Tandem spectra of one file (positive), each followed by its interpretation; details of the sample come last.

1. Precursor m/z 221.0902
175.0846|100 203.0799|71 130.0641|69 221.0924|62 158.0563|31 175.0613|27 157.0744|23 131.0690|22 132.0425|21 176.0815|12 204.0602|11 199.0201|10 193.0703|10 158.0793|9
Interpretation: Likely formula C11H12N2O3 ([M+H]+, ion C11H13N2O3+). Confidence 0.79. RT 0.5 min.
Fragment ions: m/z 221.0924 precursor; m/z 203.0799 C11H11N2O2+ (loss of H2O); m/z 175.0846 C10H11N2O+ (loss of CH2O2); m/z 157.0744 C10H9N2+ (loss of CH2O2 + H2O); m/z 132.0425 C8H6NO+ (loss of C3H7NO2); m/z 130.0641 C9H8N+ (loss of C2H5NO3)

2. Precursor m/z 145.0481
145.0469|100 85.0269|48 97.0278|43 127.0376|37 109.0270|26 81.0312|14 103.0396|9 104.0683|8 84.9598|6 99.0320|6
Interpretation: Composition C6H9O4+; not identified further. Confidence 1.00. RT 0.6 min.
Fragment ions: m/z 127.0376 C6H7O3+ (loss of H2O); m/z 109.0270 C6H5O2+ (loss of 2 H2O); m/z 103.0396 C4H7O3+ (loss of C2H2O); m/z 97.0278 C5H5O2+ (loss of CH4O2); m/z 85.0269 C4H5O2+ (loss of C2H4O2)

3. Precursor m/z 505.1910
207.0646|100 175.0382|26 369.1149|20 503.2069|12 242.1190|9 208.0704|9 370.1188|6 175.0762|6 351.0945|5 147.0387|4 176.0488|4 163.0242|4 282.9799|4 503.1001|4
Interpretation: Likely formula C22H32O13 ([M+H]+, ion C22H33O13+). Class: Fatty Acyls. Confidence 0.93. RT 2.0 min.
Ranked candidates for C22H32O13 [M+H]+: COc1cc(C=CC(=O)OCC2OC(OCC(O)C(C)(O)CO)C(O)C(O)C2O)cc(OC)c1O: 25%; COc1cc(C=CC(=O)OCC2OC(OCC(C)(O)C(O)CO)C(O)C(O)C2O)cc(OC)c1O: 10%; other: 65%
Fragment ions: m/z 369.1149 C17H21O9+ (loss of C5H12O4); m/z 351.0945 C13H19O11+ (loss of C9H14O2); m/z 207.0646 C11H11O4+; m/z 175.0762 C11H11O2+; m/z 175.0382 C10H7O3+

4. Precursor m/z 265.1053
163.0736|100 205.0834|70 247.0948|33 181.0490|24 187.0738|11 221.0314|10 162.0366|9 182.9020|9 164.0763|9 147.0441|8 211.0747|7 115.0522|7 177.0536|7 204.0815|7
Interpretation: Ion formula probably C14H17O5+. Confidence 0.86. RT 2.3 min.
Fragment ions: m/z 247.0948 C14H15O4+ (loss of H2O); m/z 211.0747 C14H11O2+ (loss of 3 H2O); m/z 205.0834 C12H13O3+ (loss of C2H4O2); m/z 187.0738 C12H11O2+ (loss of C2H6O3); m/z 181.0490 C9H9O4+ (loss of C5H8O); m/z 177.0536 C10H9O3+ (loss of C4H8O2); m/z 163.0736 C10H11O2+ (loss of C4H6O3); m/z 147.0441 C9H7O2+ (loss of C5H10O3); m/z 115.0522 C9H7+ (loss of C5H10O5)

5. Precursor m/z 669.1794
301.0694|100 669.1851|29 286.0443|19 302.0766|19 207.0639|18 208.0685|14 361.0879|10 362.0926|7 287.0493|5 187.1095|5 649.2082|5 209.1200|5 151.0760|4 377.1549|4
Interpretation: Likely formula C33H32O15 ([M+H]+, ion C33H33O15+). Confidence 0.91. RT 3.7 min.
Ranked candidates for C33H32O15 [M+H]+: COc1cc(-c2cc(=O)c3c(O)cc(OC4OC(COC(=O)C=Cc5cc(OC)c(O)c(OC)c5)C(O)C(O)C4O)cc3o2)ccc1O (in silico): 15%; COc1cc(C=CC(=O)OCC2OC(Oc3cc4oc(-c5ccc(O)cc5)cc(=O)c4c(O)c3OC)C(O)C(O)C2O)cc(OC)c1O: 5%; COc1cc(C=CC(=O)OCC2OC(Oc3cc(OC)c4c(=O)cc(-c5ccc(O)c(O)c5)oc4c3)C(O)C(O)C2O)cc(OC)c1O (in silico): 4%; other: 76%
Fragment ions: m/z 669.1851 precursor; m/z 301.0694 C16H13O6+; m/z 207.0639 C11H11O4+; m/z 187.1095 C13H15O+; m/z 151.0760 C9H11O2+

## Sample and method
Sample origin: Citrus sinensis
Acquired on: maXis 4G
Preparation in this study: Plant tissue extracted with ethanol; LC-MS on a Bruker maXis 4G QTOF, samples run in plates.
Hlb disease rating: 3
Strain: Parson Brown
Material: Roots
Genotype: rootstock: Sour Orange
Health: Sick
Title: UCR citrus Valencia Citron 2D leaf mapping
